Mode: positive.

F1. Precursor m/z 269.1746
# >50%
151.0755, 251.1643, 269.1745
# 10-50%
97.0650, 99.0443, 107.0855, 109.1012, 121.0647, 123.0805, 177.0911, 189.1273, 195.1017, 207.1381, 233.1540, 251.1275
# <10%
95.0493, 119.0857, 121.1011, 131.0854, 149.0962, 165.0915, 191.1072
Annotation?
Ion formula C15H25O4+; adduct and structure open. Confidence 0.99. Retention 347 s.
Peak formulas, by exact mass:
- 95.0493 = C6H7O+
- 97.0650 = C6H9O+
- 99.0443 = C5H7O2+
- 107.0855 = C8H11+
- 109.1012 = C8H13+
- 119.0857 = C9H11+
- 121.0647 = C8H9O+
- 121.1011 = C9H13+
- 123.0805 = C8H11O+
- 131.0854 = C10H11+
- 149.0962 = C10H13O+
- 151.0755 = C9H11O2+
- 165.0915 = C10H13O2+
- 189.1273 = C13H17O+
- 191.1072 = C12H15O2+
- 195.1017 = C11H15O3+
- 207.1381 = C13H19O2+
- 233.1540 = C15H21O2+
- 251.1643 = C15H23O3+
- 269.1745 = C15H25O4+ precursor

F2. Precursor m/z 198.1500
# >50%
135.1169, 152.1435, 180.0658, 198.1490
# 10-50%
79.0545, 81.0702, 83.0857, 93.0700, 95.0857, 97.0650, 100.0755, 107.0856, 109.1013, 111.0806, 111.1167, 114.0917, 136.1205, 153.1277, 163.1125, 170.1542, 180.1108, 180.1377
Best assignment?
Ion formula C11H20NO2+; adduct and structure open. Confidence 1.00. Retention 348 s.
Peak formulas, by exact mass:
- 79.0545 = C6H7+
- 81.0702 = C6H9+
- 83.0857 = C6H11+
- 93.0700 = C7H9+
- 95.0857 = C7H11+
- 97.0650 = C6H9O+
- 100.0755 = C5H10NO+
- 107.0856 = C8H11+
- 109.1013 = C8H13+
- 111.0806 = C7H11O+
- 111.1167 = C8H15+
- 114.0917 = C6H12NO+
- 135.1169 = C10H15+
- 152.1435 = C10H18N+
- 153.1277 = C10H17O+
- 163.1125 = C11H15O+
- 170.1542 = C10H20NO+
- 180.1377 = C11H18NO+
- 198.1490 = C11H20NO2+ precursor
Ranked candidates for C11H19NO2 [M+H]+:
- azacyclododecane-2,12-dione, O=C1CCCCCCCCCC(=O)N1 (11%)
- other (89%)

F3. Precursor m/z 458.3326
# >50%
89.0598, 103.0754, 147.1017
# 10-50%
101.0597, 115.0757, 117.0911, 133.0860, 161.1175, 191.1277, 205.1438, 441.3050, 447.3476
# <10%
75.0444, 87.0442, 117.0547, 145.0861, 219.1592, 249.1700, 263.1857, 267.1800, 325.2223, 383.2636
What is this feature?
C21H48NO9+; most likely C21H44O9 as [M+NH4]+. No structure assigned. Likely class: Organooxygen compounds. Confidence 0.92. Retention 349 s.
Peak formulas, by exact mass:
- 75.0444 = C3H7O2+
- 87.0442 = C4H7O2+
- 89.0598 = C4H9O2+
- 101.0597 = C5H9O2+
- 103.0754 = C5H11O2+
- 115.0757 = C6H11O2+
- 117.0547 = C5H9O3+
- 117.0911 = C6H13O2+
- 133.0860 = C6H13O3+
- 145.0861 = C7H13O3+
- 147.1017 = C7H15O3+
- 161.1175 = C8H17O3+
- 191.1277 = C9H19O4+
- 205.1438 = C10H21O4+
- 219.1592 = C11H23O4+
- 249.1700 = C12H25O5+
- 267.1800 = C12H27O6+
- 325.2223 = C15H33O7+
- 383.2636 = C18H39O8+
- 441.3050 = C21H45O9+

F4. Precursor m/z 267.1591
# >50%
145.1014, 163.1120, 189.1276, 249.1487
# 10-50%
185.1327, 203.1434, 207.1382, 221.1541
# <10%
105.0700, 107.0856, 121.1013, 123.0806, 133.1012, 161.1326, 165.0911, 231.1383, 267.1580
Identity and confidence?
Ion formula C15H23O4+; adduct and structure open. Confidence 1.00. Retention 353 s.
Peak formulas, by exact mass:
- 105.0700 = C8H9+
- 107.0856 = C8H11+
- 121.1013 = C9H13+
- 123.0806 = C8H11O+
- 133.1012 = C10H13+
- 145.1014 = C11H13+
- 161.1326 = C12H17+
- 163.1120 = C11H15O+
- 165.0911 = C10H13O2+
- 185.1327 = C14H17+
- 189.1276 = C13H17O+
- 203.1434 = C14H19O+
- 207.1382 = C13H19O2+
- 221.1541 = C14H21O2+
- 231.1383 = C15H19O2+
- 249.1487 = C15H21O3+
- 267.1580 = C15H23O4+ precursor

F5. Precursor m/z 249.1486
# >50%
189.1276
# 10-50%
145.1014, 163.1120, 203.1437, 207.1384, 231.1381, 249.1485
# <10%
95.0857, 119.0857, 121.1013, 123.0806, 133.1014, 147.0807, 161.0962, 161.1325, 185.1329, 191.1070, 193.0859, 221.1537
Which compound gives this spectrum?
Ion formula C15H21O3+; adduct and structure open. Confidence 1.00. Retention 354 s.
Peak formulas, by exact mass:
- 95.0857 = C7H11+
- 119.0857 = C9H11+
- 121.1013 = C9H13+
- 123.0806 = C8H11O+
- 133.1014 = C10H13+
- 145.1014 = C11H13+
- 147.0807 = C10H11O+
- 161.0962 = C11H13O+
- 161.1325 = C12H17+
- 163.1120 = C11H15O+
- 185.1329 = C14H17+
- 189.1276 = C13H17O+
- 191.1070 = C12H15O2+
- 193.0859 = C11H13O3+
- 203.1437 = C14H19O+
- 207.1384 = C13H19O2+
- 221.1537 = C14H21O2+
- 231.1381 = C15H19O2+
- 249.1485 = C15H21O3+ precursor

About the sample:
Organism: Pseudo-nitzschia galaxiae
MS platform: Q-Exactive
Sample: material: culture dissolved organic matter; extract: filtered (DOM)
Study: Pseudonitzschia Metabolomes
